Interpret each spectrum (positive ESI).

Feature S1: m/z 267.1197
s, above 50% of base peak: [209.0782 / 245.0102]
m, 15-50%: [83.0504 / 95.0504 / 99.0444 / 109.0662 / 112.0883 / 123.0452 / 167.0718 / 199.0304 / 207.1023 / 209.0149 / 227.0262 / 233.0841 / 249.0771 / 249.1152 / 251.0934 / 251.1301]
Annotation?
Unassigned. Retention time: 1.3 min.

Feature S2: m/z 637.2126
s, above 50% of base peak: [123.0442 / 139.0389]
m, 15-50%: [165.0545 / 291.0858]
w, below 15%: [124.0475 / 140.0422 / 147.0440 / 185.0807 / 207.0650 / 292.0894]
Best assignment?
No annotation. Retention time: 1.8 min.

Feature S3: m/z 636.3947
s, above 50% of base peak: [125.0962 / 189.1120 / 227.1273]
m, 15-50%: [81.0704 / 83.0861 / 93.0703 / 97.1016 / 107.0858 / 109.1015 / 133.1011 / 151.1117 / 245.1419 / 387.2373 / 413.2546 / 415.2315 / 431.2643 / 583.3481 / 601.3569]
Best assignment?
Assigned ions: 227.1273 C12H19O4+, 189.1120 C9H17O4+, 151.1117 C10H15O+, 133.1011 C10H13+, 107.0858 C8H11+, 97.1016 C7H13+. Ion formula C31H58NO12+; adduct and structure open. Retention time: 4.7 min.

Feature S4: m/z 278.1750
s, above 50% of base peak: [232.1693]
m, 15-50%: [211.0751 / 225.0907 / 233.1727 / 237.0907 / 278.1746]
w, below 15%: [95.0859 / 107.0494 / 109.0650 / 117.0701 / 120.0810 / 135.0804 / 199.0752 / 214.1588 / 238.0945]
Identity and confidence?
Peaks explained: 232.1693 C15H22NO+, 214.1588 C15H20N+, 120.0810 C8H10N+, 109.0650 C7H9O+. Ion C16H24NO3+, likely [M+H]+ of C16H23NO3; structure open. Likely class: Carboxylic acids and derivatives. Retention time: 3.1 min.

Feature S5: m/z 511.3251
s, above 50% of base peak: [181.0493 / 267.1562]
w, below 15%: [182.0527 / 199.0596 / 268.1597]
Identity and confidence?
Fragment formulas: 267.1562 C13H24NaO4+, 199.0596 C9H11O5+, 181.0493 C9H9O4+. Ion formula C26H48NaO8+; adduct and structure open. Retention time: 2.6 min.

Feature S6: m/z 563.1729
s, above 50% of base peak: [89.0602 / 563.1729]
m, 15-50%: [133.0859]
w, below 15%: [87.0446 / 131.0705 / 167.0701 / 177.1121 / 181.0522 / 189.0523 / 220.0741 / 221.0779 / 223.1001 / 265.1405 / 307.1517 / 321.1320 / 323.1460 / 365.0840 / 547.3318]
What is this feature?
Fragment formulas: 365.0840 C15H18NaO9+, 221.0779 C10H14NaO4+, 177.1121 C8H17O4+, 167.0701 C9H11O3+, 133.0859 C6H13O3+, 89.0602 C4H9O2+. Ion C25H32NaO13+, likely [M+Na]+ of C25H32O13; structure open. Likely class: Tannins. Retention time: 2.5 min.

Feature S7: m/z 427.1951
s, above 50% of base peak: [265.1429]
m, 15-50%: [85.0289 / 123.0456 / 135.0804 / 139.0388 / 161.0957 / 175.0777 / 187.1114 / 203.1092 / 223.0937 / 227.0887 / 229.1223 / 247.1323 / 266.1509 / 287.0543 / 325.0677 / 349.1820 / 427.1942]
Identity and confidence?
Fragment formulas: 265.1429 C15H21O4+, 247.1323 C15H19O3+, 139.0388 C7H7O3+, 85.0289 C4H5O2+. Ion C21H31O9+, likely [M+H]+ of C21H30O9; structure open. Retention time: 1.6 min.

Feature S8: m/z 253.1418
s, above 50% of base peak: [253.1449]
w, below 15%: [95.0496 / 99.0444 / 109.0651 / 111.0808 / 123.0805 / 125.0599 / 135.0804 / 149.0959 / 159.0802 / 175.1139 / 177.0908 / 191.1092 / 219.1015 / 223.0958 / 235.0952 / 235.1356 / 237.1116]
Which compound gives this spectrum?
Ion formula C14H21O4+; adduct and structure open. This ion alone may not settle the call. Retention time: 2.1 min.

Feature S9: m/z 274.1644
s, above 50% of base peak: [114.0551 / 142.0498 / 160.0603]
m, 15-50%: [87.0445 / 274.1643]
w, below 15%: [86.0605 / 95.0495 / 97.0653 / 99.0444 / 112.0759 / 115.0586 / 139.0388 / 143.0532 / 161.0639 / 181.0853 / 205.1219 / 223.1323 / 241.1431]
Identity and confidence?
Fragment formulas: 160.0603 C6H10NO4+, 142.0498 C6H8NO3+, 114.0551 C5H8NO2+, 87.0445 C4H7O2+. Ion C13H24NO5+, likely [M+H]+ of C13H23NO5; structure open. Likely class: Carboxylic acids and derivatives. Retention time: 2.1 min.
Chance of each structure for C13H23NO5 [M+H]+: 0.21 CCCCCC(=O)CC(NCCCC(=O)O)C(=O)O (in silico); 0.79 none of these

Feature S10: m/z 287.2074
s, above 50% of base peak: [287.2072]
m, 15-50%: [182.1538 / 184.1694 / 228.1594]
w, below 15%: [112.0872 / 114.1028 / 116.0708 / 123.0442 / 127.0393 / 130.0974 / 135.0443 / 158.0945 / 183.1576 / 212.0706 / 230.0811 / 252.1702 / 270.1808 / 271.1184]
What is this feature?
Assigned ions: 270.1808 C13H24N3O3+, 228.1594 C12H22NO3+, 184.1694 C11H22NO+, 182.1538 C11H20NO+, 130.0974 C5H12N3O+, 114.1028 C5H12N3+. Tentative composition C13H27N4O3+. Retention time: 1.2 min.

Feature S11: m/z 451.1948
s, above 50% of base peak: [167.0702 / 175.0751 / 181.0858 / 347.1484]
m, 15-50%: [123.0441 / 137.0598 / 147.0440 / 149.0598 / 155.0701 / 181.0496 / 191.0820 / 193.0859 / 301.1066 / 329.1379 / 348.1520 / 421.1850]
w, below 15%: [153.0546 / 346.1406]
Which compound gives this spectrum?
Main product ions: 347.1484 C19H23O6+, 181.0858 C10H13O3+, 181.0496 C9H9O4+, 175.0751 C11H11O2+, 167.0702 C9H11O3+, 147.0440 C9H7O2+. Ion C23H31O9+, likely [M+H]+ of C23H30O9; structure open. Retention time: 2.5 min.

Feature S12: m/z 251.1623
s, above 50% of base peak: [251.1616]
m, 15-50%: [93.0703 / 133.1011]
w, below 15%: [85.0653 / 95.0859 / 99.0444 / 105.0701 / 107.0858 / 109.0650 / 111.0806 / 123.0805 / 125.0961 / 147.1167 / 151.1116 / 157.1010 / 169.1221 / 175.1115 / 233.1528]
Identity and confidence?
Fragments: 151.1116 C10H15O+, 133.1011 C10H13+, 93.0703 C7H9+, 85.0653 C5H9O+. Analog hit: Dihydroartemisinin | CC1CCC2C(C)C(O)OC3OC4(C)CCC1C32OO4 | [M+H-2H2O]+ | delta +2.0157 | +H2. Ion formula C15H23O3+. The formula is firmer than the structure. Retention time: 3.6 min.

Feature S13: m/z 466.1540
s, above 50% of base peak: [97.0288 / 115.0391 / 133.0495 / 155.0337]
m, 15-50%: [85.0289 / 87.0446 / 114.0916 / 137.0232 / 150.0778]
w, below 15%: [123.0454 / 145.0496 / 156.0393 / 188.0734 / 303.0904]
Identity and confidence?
Fragments: 155.0337 C7H7O4+, 133.0495 C5H9O4+, 115.0391 C5H7O3+. Ion formula C18H28NO13+; adduct and structure open. Retention time: 1.1 min.

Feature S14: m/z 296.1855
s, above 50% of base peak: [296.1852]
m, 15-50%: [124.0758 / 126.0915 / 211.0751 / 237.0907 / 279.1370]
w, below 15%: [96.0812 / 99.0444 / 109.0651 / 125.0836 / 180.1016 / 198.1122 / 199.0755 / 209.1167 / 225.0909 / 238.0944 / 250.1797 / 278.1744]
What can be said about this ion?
Peaks explained: 278.1744 C16H24NO3+, 126.0915 C7H12NO+, 124.0758 C7H10NO+. Ion formula C16H26NO4+; adduct and structure open. Retention time: 2.4 min.

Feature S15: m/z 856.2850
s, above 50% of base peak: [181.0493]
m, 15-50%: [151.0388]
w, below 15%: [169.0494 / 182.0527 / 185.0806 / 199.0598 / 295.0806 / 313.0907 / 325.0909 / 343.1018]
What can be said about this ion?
Fragment formulas: 343.1018 C15H19O9+, 325.0909 C15H17O8+, 199.0598 C9H11O5+, 185.0806 C9H13O4+, 181.0493 C9H9O4+, 151.0388 C8H7O3+. Ion C38H50NO21+, likely [M+NH4]+ of C38H46O21; structure open. Retention time: 2.9 min.
Chance of each structure for C38H46O21 [M+NH4]+: 0.11 COc1cc(C(=O)OCC2OC(Oc3cc(OC)c(OC)c(OC)c3)C(O)C(O)C2O)ccc1OC1OC(COC(=O)c2cc(OC)c(O)c(OC)c2)C(O)C(O)C1O (in silico); 0.89 none of these

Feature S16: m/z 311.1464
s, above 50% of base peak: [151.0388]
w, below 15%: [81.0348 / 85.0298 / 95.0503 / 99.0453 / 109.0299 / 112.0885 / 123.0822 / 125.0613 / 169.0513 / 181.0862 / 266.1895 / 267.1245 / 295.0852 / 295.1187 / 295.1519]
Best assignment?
Unassigned. Retention time: 1.2 min.

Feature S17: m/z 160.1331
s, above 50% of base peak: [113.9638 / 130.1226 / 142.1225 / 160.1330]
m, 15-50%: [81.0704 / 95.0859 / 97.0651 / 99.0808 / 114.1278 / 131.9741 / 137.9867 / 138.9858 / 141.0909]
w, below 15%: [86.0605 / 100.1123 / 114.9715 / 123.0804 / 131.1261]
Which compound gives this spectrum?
Fragments: 142.1225 C8H16NO+, 130.1226 C7H16NO+. Ion formula C8H18NO2+; adduct and structure open. Retention time: 1.3 min.

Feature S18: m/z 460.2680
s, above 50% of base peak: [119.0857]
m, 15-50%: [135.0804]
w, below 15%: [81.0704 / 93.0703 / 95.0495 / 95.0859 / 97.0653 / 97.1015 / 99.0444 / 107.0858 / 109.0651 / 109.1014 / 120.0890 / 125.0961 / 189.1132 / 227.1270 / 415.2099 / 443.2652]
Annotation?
Tentative composition C25H35N5NaO2+. Retention time: 4.9 min.

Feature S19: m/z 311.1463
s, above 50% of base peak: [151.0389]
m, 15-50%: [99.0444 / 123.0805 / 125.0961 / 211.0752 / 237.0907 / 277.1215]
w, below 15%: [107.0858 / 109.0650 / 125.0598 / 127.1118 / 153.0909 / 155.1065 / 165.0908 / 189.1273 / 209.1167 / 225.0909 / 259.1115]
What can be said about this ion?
Ion formula C14H24NaO6+; adduct and structure open. This ion alone may not settle the call. Retention time: 2.4 min.

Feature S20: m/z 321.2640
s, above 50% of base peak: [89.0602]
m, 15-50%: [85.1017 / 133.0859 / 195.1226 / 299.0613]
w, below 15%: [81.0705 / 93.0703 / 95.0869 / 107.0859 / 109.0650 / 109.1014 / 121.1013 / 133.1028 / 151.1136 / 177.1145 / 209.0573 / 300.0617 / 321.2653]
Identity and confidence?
Fragment formulas: 195.1226 C8H19O5+, 107.0859 C8H11+, 85.1017 C6H13+, 81.0705 C6H9+. Ion C17H37O5+, likely [M+H]+ of C17H36O5; structure open. Likely class: Organooxygen compounds. Retention time: 5.1 min.
Chance of each structure for C17H36O5 [M+H]+: 0.19 2-[2-[2-(2-nonoxyethoxy)ethoxy]ethoxy]ethanol, CCCCCCCCCOCCOCCOCCOCCO; 0.81 none of these

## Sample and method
Listed for the study as a whole: Homo sapiens, environmental samples
Mass spectrometer: Orbitrap (Q-Exactive)
Preparation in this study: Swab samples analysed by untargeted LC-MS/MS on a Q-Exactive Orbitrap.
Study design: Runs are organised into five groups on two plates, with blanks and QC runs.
Material: swab
